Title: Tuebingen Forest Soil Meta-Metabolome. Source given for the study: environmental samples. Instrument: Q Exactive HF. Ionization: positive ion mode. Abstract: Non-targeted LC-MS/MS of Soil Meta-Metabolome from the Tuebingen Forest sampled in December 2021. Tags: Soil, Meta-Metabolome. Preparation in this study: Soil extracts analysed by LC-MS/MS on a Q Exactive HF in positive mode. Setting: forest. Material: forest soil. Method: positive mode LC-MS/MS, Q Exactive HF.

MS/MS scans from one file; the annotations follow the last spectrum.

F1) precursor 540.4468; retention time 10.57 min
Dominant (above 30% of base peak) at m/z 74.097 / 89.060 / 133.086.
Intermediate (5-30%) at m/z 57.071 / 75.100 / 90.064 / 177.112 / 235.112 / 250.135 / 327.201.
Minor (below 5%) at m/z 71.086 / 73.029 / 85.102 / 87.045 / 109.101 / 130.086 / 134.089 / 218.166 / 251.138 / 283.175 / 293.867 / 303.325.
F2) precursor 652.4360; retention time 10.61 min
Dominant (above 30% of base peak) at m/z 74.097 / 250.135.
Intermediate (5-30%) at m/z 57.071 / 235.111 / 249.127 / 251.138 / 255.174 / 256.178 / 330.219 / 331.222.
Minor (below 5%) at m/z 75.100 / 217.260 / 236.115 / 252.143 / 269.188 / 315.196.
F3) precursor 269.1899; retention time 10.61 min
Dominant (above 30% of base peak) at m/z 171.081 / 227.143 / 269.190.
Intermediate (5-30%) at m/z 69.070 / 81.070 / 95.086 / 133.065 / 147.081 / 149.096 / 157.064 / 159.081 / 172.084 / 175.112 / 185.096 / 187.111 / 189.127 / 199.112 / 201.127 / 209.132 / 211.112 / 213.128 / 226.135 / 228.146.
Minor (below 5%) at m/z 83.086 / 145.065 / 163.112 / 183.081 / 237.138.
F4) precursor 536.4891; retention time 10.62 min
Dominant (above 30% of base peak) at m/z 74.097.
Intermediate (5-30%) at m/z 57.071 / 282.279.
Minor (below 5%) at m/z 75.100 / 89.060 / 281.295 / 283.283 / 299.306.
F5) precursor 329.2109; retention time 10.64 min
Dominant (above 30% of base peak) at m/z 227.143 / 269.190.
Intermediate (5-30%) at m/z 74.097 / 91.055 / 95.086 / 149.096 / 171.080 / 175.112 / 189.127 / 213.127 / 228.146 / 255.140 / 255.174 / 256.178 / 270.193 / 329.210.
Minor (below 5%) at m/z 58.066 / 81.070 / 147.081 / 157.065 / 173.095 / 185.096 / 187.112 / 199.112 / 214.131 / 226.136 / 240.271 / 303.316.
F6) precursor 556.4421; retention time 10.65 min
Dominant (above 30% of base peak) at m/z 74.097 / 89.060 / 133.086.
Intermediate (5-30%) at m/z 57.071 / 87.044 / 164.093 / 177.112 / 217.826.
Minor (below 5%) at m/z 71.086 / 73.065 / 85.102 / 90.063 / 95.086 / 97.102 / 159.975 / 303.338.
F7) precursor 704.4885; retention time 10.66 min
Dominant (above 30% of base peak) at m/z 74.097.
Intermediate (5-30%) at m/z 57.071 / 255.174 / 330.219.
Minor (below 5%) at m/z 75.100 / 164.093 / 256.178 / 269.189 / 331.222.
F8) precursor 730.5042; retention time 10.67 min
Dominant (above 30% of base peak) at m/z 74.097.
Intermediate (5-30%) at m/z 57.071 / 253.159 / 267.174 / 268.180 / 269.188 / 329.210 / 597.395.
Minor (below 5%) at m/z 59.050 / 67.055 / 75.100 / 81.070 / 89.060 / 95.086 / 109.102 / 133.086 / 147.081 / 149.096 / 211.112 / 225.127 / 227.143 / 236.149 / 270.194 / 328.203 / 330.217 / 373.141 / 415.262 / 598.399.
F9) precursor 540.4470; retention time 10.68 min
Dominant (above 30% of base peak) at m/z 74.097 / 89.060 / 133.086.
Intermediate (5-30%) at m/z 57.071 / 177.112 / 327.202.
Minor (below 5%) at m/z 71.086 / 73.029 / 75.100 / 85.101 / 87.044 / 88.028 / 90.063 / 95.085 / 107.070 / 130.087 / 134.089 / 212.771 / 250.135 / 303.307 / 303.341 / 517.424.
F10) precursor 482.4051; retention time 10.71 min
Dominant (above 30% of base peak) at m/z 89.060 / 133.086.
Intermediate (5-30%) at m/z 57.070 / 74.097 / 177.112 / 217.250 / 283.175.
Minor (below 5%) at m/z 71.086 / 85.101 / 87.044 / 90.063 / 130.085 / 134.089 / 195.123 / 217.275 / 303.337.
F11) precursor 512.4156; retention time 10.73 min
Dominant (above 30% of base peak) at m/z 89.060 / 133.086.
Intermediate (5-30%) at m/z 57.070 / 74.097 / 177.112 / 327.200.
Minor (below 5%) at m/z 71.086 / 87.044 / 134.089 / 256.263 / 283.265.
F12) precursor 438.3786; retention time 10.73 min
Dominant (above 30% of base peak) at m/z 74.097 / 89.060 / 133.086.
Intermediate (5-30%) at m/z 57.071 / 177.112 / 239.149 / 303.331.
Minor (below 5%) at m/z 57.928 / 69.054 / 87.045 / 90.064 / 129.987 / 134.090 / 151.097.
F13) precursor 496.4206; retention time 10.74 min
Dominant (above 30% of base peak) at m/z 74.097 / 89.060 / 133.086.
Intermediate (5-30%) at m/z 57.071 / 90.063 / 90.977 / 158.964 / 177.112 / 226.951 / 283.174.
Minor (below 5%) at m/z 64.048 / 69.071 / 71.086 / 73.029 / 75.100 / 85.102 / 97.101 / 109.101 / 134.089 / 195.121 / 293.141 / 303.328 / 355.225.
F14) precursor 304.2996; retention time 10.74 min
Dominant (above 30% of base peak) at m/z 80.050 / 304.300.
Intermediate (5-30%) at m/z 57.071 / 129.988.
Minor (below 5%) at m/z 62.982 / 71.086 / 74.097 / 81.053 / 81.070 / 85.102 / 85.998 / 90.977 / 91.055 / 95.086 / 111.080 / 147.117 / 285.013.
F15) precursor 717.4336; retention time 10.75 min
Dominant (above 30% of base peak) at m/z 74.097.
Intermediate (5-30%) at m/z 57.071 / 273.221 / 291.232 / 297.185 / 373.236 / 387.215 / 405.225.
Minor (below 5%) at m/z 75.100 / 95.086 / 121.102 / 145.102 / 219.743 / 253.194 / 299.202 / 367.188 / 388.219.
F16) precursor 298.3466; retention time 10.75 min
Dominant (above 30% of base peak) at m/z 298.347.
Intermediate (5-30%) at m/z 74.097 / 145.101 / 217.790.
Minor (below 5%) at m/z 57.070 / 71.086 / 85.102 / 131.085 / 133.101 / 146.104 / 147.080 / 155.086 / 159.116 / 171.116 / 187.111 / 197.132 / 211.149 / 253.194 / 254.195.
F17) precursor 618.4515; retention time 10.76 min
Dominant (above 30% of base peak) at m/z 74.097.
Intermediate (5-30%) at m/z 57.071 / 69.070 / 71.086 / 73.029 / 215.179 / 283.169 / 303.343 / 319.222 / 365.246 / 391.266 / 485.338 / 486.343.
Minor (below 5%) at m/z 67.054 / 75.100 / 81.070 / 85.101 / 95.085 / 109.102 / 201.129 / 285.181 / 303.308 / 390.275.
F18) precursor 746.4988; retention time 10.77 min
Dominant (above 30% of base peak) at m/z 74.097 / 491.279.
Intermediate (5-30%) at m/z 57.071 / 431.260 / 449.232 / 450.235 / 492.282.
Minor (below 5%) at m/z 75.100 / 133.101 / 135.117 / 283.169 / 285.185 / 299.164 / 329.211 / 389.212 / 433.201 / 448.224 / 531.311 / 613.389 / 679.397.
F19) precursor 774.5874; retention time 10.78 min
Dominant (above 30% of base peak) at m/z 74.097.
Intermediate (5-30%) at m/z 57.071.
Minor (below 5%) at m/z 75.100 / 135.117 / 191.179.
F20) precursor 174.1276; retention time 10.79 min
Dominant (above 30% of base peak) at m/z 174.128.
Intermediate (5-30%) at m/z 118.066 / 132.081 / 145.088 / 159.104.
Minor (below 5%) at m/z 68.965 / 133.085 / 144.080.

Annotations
F1 (540.4468): Composition C28H62NO8+; not identified further. Likely class: Organooxygen compounds. Estimated probability 0.94.
Assigned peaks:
- 327.201 = C14H31O8+
- 71.086 = C5H11+
- 57.071 = C4H9+
F2 (652.4360): Not annotated.
F3 (269.1899): Composition C19H25O+; not identified further. Likely class: Prenol lipids. Estimated probability 1.00.
Assigned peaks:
- 269.190 = C19H25O+ (precursor)
- 227.143 = C16H19O+ (loss of C3H6)
- 226.135 = C16H18O+•
- 213.128 = C15H17O+ (loss of C4H8)
- 211.112 = C15H15O+ (loss of C4H10)
- 209.132 = C16H17+ (loss of C3H8O)
- 201.127 = C14H17O+ (loss of C5H8)
- 199.112 = C14H15O+ (loss of C5H10)
- 189.127 = C13H17O+ (loss of C6H8)
- 187.111 = C13H15O+ (loss of C6H10)
- 185.096 = C13H13O+ (loss of C6H12)
- 183.081 = C13H11O+ (loss of C6H14)
- 175.112 = C12H15O+ (loss of C7H10)
- 171.081 = C12H11O+ (loss of C7H14)
- 163.112 = C11H15O+ (loss of C8H10)
- 159.081 = C11H11O+ (loss of C8H14)
- 157.064 = C11H9O+ (loss of C8H16)
- 149.096 = C10H13O+ (loss of C9H12)
- 147.081 = C10H11O+ (loss of C9H14)
- 145.065 = C10H9O+ (loss of C9H16)
- 133.065 = C9H9O+ (loss of C10H16)
- 95.086 = C7H11+ (loss of C12H14O)
- 83.086 = C6H11+ (loss of C13H14O)
- 81.070 = C6H9+ (loss of C13H16O)
- 69.070 = C5H9+
F4 (536.4891): No annotation.
F5 (329.2109): Composition C21H29O3+; not identified further.
Assigned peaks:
- 329.210 = C21H29O3+ (precursor)
- 269.190 = C19H25O+ (loss of C2H4O2)
- 255.174 = C18H23O+ (loss of C3H6O2)
- 227.143 = C16H19O+ (loss of C5H10O2)
- 213.127 = C15H17O+ (loss of C6H12O2)
- 199.112 = C14H15O+ (loss of C7H14O2)
- 189.127 = C13H17O+ (loss of C8H12O2)
- 185.096 = C13H13O+ (loss of C8H16O2)
- 175.112 = C12H15O+ (loss of C9H14O2)
- 171.080 = C12H11O+ (loss of C9H18O2)
- 149.096 = C10H13O+ (loss of C11H16O2)
- 147.081 = C10H11O+ (loss of C11H18O2)
- 95.086 = C7H11+
- 91.055 = C7H7+
F6 (556.4421): Composition C28H62NO9+; not identified further. Likely class: Organooxygen compounds. Estimated probability 1.00.
Assigned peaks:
- 177.112 = C8H17O4+
- 164.093 = C6H14NO4+
- 89.060 = C4H9O2+
- 87.044 = C4H7O2+
- 71.086 = C5H11+
- 57.071 = C4H9+
F7 (704.4885): Unknown.
F8 (730.5042): No confident match or formula.
F9 (540.4470): Composition C28H62NO8+; not identified further. Likely class: Organooxygen compounds. Estimated probability 0.94.
Assigned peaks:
- 327.202 = C14H31O8+
- 87.044 = C4H7O2+
- 57.071 = C4H9+
F10 (482.4051): C25H56NO7+; most likely C25H52O7 as [M+NH4]+. No structure assigned. Likely class: Organooxygen compounds. Estimated probability 0.92.
Structure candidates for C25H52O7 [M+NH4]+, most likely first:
- CCCCCCCCCCCCCOCCOCCOCCOCCOCCOCCO: 21%
- CCCCCCCCCCCC(C)OCCOCCOCCOCCOCCOCCO (in silico): 12%
- CC(C)CCCCCCCCCCOCCOCCOCCOCCOCCOCCO: 3%
- other: 64%
Assigned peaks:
- 283.175 = C12H27O7+ (loss of C13H29N)
- 57.070 = C4H9+
F11 (512.4156): Composition C26H58NO8+; not identified further. Likely class: Organooxygen compounds.
Assigned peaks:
- 177.112 = C8H17O4+
- 89.060 = C4H9O2+
- 57.070 = C4H9+
F12 (438.3786): Composition C23H52NO6+; not identified further. Likely class: Organooxygen compounds.
Assigned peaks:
- 239.149 = C10H23O6+ (loss of C13H29N)
- 151.097 = C6H15O4+
- 57.071 = C4H9+
F13 (496.4206): Composition C26H58NO7+; not identified further. Likely class: Organooxygen compounds. Estimated probability 0.96.
Assigned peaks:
- 71.086 = C5H11+
- 57.071 = C4H9+
F14 (304.2996): Cetylpyridinium, CCCCCCCCCCCCCCCC[n+]1ccccc1 or a close isomer (C21H38N, [M]+). Likely class: Pyridines and derivatives.
Structure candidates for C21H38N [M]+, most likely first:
- Cetylpyridinium, CCCCCCCCCCCCCCCC[n+]1ccccc1: 92%
- other: 8%
Assigned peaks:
- 304.300 = C21H38N+ (precursor)
- 147.117 = C11H15+ (loss of C10H23N)
- 91.055 = C7H7+
- 85.102 = C6H13+
- 81.070 = C6H9+
- 80.050 = C5H6N+
- 71.086 = C5H11+
- 57.071 = C4H9+
F15 (717.4336): Unknown.
F16 (298.3466): Composition C20H44N+; not identified further. Likely class: Organonitrogen compounds. Estimated probability 0.99.
Assigned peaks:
- 298.347 = C20H44N+ (precursor)
- 85.102 = C6H13+
- 74.097 = C4H12N+
- 71.086 = C5H11+
- 57.070 = C4H9+
F17 (618.4515): Unknown.
F18 (746.4988): Unknown.
F19 (774.5874): No confident match or formula.
F20 (174.1276): Putatively 2,2,4-Trimethyl-1,2-dihydroquinoline (C12H15N, [M+H]+): CC1=CC(C)(C)Nc2ccccc21 Isomers are not excluded. Compound class: Organoheterocyclic compounds / Quinolines and derivatives.
Assigned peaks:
- 174.128 = C12H16N+ (precursor)
- 159.104 = C11H13N+•
- 145.088 = C10H11N+•
- 144.080 = C10H10N+ (loss of C2H6)
- 132.081 = C9H10N+ (loss of C3H6)
- 118.066 = C8H8N+ (loss of C4H8)
